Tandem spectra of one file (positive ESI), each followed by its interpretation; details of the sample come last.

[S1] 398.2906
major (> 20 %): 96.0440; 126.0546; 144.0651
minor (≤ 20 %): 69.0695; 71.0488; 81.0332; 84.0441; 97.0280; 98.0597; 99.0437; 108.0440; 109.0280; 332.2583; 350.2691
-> Composition C22H40NO5+; not identified further. Confidence 0.99. It comes off at 9.4 min.
Peak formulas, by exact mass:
- 350.2691: C21H36NO3+ loss of CH4O2
- 144.0651: C6H10NO3+
- 126.0546: C6H8NO2+
- 109.0280: C6H5O2+
- 99.0437: C5H7O2+
- 98.0597: C5H8NO+
- 96.0440: C5H6NO+

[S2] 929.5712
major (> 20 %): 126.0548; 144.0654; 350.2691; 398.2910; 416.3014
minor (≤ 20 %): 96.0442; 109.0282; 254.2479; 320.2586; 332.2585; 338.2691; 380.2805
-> Not annotated. It comes off at 9.4 min.

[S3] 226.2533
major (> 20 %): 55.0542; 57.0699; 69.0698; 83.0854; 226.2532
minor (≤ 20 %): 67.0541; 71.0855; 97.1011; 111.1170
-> Composition C15H32N+; not identified further. Confidence 1.00. It comes off at 9.2 min.
Peak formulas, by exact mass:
- 226.2532: C15H32N+ (precursor)
- 97.1011: C7H13+
- 83.0854: C6H11+
- 71.0855: C5H11+
- 69.0698: C5H9+
- 57.0699: C4H9+
- 55.0542: C4H7+

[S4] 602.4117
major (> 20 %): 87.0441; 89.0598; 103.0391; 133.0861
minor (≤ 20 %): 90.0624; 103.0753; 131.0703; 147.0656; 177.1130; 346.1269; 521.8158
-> Ion C28H60NO12+, likely [M+NH4]+ of C28H56O12; structure open. Likely class: Carboxylic acids and derivatives. Confidence 1.00. It comes off at 9.4 min.
Peak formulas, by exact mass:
- 177.1130: C8H17O4+
- 147.0656: C6H11O4+
- 133.0861: C6H13O3+
- 131.0703: C6H11O3+
- 103.0753: C5H11O2+
- 103.0391: C4H7O3+
- 89.0598: C4H9O2+
- 87.0441: C4H7O2+
Chance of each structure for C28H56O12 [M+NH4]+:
- CCCCCCCCOCCOCCOCCOCCOCCOCCOCCOCCOCCOCC(=O)O: 0.43
- CCCCOCCOCCOCCOCCOCCOCCOCCOCCOCCOCC(=O)OC(C)(C)C: 0.08
- not listed: 0.49

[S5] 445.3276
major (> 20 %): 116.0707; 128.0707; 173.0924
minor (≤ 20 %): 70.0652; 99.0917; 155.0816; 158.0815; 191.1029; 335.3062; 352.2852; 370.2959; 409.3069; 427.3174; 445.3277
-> Ion C23H45N2O6+, likely [M+H]+ of C23H44N2O6; structure open. Likely class: Carboxylic acids and derivatives. Confidence 0.99. It comes off at 9.2 min.
Peak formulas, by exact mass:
- 445.3277: C23H45N2O6+ (precursor)
- 427.3174: C23H43N2O5+ loss of H2O
- 409.3069: C23H41N2O4+ loss of 2 H2O
- 191.1029: C7H15N2O4+
- 173.0924: C7H13N2O3+
- 155.0816: C7H11N2O2+
- 128.0707: C6H10NO2+
- 116.0707: C5H10NO2+
- 99.0917: C5H11N2+
- 70.0652: C4H8N+

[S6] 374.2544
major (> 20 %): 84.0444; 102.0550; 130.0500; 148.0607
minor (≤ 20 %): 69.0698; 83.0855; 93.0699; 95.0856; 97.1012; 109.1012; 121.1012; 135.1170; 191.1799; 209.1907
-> Ion C19H36NO6+, likely [M+H]+ of C19H35NO6; structure open. Likely class: Carboxylic acids and derivatives. Confidence 1.00. It comes off at 9.4 min.
Peak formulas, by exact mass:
- 148.0607: C5H10NO4+
- 135.1170: C10H15+
- 130.0500: C5H8NO3+
- 121.1012: C9H13+
- 102.0550: C4H8NO2+
- 97.1012: C7H13+
- 84.0444: C4H6NO+
- 83.0855: C6H11+
- 69.0698: C5H9+
Chance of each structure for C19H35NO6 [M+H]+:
- 3-hydroxytetradecanoyl glutamic acid, CCCCCCCCCCCC(O)CC(=O)NC(CCC(=O)O)C(=O)O (in silico): 0.12
- not listed: 0.88

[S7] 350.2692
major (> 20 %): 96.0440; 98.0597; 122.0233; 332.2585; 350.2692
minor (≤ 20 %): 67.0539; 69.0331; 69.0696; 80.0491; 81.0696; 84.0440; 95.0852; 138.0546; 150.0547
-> Composition C21H36NO3+; not identified further. Confidence 0.98. It comes off at 9.4 min.
Peak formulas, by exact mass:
- 350.2692: C21H36NO3+ (precursor)
- 332.2585: C21H34NO2+ loss of H2O
- 150.0547: C8H8NO2+
- 138.0546: C7H8NO2+
- 122.0233: C6H4NO2+
- 98.0597: C5H8NO+
- 96.0440: C5H6NO+
- 95.0852: C7H11+
- 84.0440: C4H6NO+
- 81.0696: C6H9+
- 80.0491: C5H6N+
- 69.0696: C5H9+
- 69.0331: C4H5O+
- 67.0539: C5H7+

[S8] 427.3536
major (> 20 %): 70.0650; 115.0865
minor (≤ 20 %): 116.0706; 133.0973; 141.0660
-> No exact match. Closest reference: FA 16:1 amide of ornithine ([M+H]+ 369.3112), shifted by +58.0419 (+C3H6O). 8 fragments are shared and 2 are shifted. So [M+H]+ of C24H46N2O4. The formula is firmer than the structure. It comes off at 9.4 min.
Peak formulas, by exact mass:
- 133.0973: C5H13N2O2+
- 116.0706: C5H10NO2+
- 115.0865: C5H11N2O+
- 70.0650: C4H8N+

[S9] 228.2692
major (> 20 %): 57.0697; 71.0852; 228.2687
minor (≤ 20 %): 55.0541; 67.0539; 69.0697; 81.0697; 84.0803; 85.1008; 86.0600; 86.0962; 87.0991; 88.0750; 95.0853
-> Composition C15H34N+; not identified further. Likely class: Organonitrogen compounds. Confidence 1.00. It comes off at 9.3 min.
Peak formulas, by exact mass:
- 228.2687: C15H34N+ (precursor)
- 85.1008: C6H13+
- 71.0852: C5H11+
- 57.0697: C4H9+
- 55.0541: C4H7+

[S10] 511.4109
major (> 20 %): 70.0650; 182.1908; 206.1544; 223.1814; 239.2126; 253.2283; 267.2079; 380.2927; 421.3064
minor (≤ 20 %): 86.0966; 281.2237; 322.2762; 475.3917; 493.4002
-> Tentative composition C29H55N2O5+. Confidence 0.84. It comes off at 9.2 min.
Peak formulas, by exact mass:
- 493.4002: C29H53N2O4+ loss of H2O
- 475.3917: C29H51N2O3+ loss of 2 H2O
- 380.2927: C23H40O4+•
- 281.2237: C16H29N2O2+
- 267.2079: C15H27N2O2+
- 253.2283: C15H29N2O+
- 239.2126: C14H27N2O+
- 223.1814: C13H23N2O+
- 206.1544: C13H20NO+
- 182.1908: C12H24N+
- 86.0966: C5H12N+
- 70.0650: C4H8N+

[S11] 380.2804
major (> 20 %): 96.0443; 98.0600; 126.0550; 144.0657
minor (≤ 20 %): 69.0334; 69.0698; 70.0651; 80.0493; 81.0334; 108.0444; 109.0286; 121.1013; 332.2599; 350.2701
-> Composition C22H38NO4+; not identified further. Confidence 0.99. It comes off at 9.4 min.
Peak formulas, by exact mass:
- 350.2701: C21H36NO3+ loss of CH2O
- 332.2599: C21H34NO2+ loss of CH4O2
- 144.0657: C6H10NO3+
- 126.0550: C6H8NO2+
- 121.1013: C9H13+
- 109.0286: C6H5O2+
- 108.0444: C6H6NO+
- 98.0600: C5H8NO+
- 96.0443: C5H6NO+
- 81.0334: C5H5O+
- 80.0493: C5H6N+
- 70.0651: C4H8N+
- 69.0698: C5H9+
- 69.0334: C4H5O+

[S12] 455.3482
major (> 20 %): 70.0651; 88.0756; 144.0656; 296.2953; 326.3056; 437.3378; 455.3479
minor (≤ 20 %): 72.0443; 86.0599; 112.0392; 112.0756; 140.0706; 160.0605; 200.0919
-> Tentative composition C25H47N2O5+. Confidence 0.77. It comes off at 9.4 min.
Peak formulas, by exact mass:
- 455.3479: C25H47N2O5+ (precursor)
- 437.3378: C25H45N2O4+ loss of H2O
- 326.3056: C20H40NO2+
- 296.2953: C19H38NO+
- 200.0919: C9H14NO4+
- 160.0605: C6H10NO4+
- 144.0656: C6H10NO3+
- 140.0706: C7H10NO2+
- 112.0756: C6H10NO+
- 112.0392: C5H6NO2+
- 88.0756: C4H10NO+
- 86.0599: C4H8NO+
- 72.0443: C3H6NO+
- 70.0651: C4H8N+

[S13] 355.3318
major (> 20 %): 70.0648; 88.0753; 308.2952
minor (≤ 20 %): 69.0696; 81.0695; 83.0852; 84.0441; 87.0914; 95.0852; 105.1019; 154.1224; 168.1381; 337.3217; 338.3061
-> Ion C21H43N2O2+, likely [M+H]+ of C21H42N2O2; structure open. Confidence 0.86. It comes off at 9.3 min.
Peak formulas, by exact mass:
- 337.3217: C21H41N2O+ loss of H2O
- 308.2952: C20H38NO+ loss of CH5NO
- 88.0753: C4H10NO+
- 70.0648: C4H8N+

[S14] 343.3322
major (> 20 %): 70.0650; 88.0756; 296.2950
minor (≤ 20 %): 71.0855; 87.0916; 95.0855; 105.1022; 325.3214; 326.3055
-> Composition C20H43N2O2+; not identified further. Confidence 1.00. It comes off at 9.4 min.
Peak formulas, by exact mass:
- 326.3055: C20H40NO2+ loss of NH3
- 325.3214: C20H41N2O+ loss of H2O
- 296.2950: C19H38NO+ loss of CH5NO
- 88.0756: C4H10NO+
- 70.0650: C4H8N+

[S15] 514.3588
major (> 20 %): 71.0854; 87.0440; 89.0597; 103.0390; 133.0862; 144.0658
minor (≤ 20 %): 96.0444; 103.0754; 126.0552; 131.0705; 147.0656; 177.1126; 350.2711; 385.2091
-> Composition C24H52NO10+; not identified further. Likely class: Carboxylic acids and derivatives. Confidence 1.00. It comes off at 9.4 min.
Peak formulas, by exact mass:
- 177.1126: C8H17O4+
- 147.0656: C6H11O4+
- 133.0862: C6H13O3+
- 131.0705: C6H11O3+
- 103.0754: C5H11O2+
- 103.0390: C4H7O3+
- 89.0597: C4H9O2+
- 87.0440: C4H7O2+
- 71.0854: C5H11+

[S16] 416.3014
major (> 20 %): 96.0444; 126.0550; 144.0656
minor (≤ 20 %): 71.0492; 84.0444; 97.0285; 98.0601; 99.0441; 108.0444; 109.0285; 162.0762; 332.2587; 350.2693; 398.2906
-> Tentative composition C22H42NO6+. Confidence 0.66. It comes off at 9.4 min.
Peak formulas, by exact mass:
- 350.2693: C21H36NO3+ loss of CH6O3
- 332.2587: C21H34NO2+ loss of CH8O4
- 144.0656: C6H10NO3+
- 126.0550: C6H8NO2+
- 109.0285: C6H5O2+
- 98.0601: C5H8NO+
- 96.0444: C5H6NO+
- 84.0444: C4H6NO+

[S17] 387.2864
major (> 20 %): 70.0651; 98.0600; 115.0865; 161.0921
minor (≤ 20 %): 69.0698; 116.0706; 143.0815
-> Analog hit: FA 14:1 amide of aminoadipate | [M+H]+ | delta +17.0265 | +H3N. 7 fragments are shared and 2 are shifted. That gives C20H39N2O5+. The formula is firmer than the structure. It comes off at 9.3 min.
Peak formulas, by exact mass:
- 161.0921: C6H13N2O3+
- 143.0815: C6H11N2O2+
- 116.0706: C5H10NO2+
- 115.0865: C5H11N2O+
- 98.0600: C5H8NO+
- 70.0651: C4H8N+
- 69.0698: C5H9+

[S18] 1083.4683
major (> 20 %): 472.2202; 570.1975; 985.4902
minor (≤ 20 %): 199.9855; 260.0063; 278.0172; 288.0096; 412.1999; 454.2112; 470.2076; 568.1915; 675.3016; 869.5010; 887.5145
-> No annotation. It comes off at 9.4 min.

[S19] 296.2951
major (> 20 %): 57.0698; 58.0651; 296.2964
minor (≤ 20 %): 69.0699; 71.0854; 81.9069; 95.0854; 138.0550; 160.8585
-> Composition C19H38NO+; not identified further. Confidence 1.00. It comes off at 9.4 min.
Peak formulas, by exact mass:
- 296.2964: C19H38NO+ (precursor)
- 71.0854: C5H11+
- 58.0651: C3H8N+
- 57.0698: C4H9+

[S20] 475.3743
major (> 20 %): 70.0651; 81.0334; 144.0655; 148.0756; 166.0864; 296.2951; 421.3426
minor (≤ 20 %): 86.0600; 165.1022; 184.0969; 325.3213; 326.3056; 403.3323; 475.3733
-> Ion C25H51N2O6+, likely [M+H]+ of C25H50N2O6; structure open. Confidence 0.94. It comes off at 9.3 min.
Peak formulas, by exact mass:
- 475.3733: C25H51N2O6+ (precursor)
- 421.3426: C25H45N2O3+ loss of 3 H2O
- 403.3323: C25H43N2O2+ loss of H8O4
- 326.3056: C20H40NO2+
- 325.3213: C20H41N2O+
- 296.2951: C19H38NO+
- 184.0969: C9H14NO3+
- 166.0864: C9H12NO2+
- 165.1022: C9H13N2O+
- 148.0756: C9H10NO+
- 144.0655: C6H10NO3+
- 86.0600: C4H8NO+
- 81.0334: C5H5O+
- 70.0651: C4H8N+

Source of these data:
Organism: Burkholderia
Instrument: Orbitrap ID-X
Method: Orbitrap ID-X LC-MS/MS
Extract: butanol
Medium: M20
Dataset: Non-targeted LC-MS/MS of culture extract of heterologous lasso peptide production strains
